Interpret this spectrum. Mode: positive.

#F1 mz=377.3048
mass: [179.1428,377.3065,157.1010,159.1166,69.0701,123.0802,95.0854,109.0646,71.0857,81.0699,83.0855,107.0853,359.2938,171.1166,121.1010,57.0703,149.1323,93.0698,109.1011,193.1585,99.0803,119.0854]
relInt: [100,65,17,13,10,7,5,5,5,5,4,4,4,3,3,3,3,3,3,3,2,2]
label: ["C12H19O+","precursor","C12H13+","C12H15+","C5H9+","C8H11O+","C7H11+","C7H9O+","C5H11+","C6H9+","C6H11+","C8H11+",null,null,null,null,null,null,null,null,null,null]
Ion formula probably C24H41O3+. Retention time: 456 s.

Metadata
Source given for the study: environmental samples
MS platform: Q Exactive
Preparation in this study: Extraction in 7:3 MeOH:water (bulk) or 9:1 ethanol:water (swabs), Oasis HLB SPE, Vanquish UHPLC Kinetex C18, Q Exactive positive-mode DDA.
Method: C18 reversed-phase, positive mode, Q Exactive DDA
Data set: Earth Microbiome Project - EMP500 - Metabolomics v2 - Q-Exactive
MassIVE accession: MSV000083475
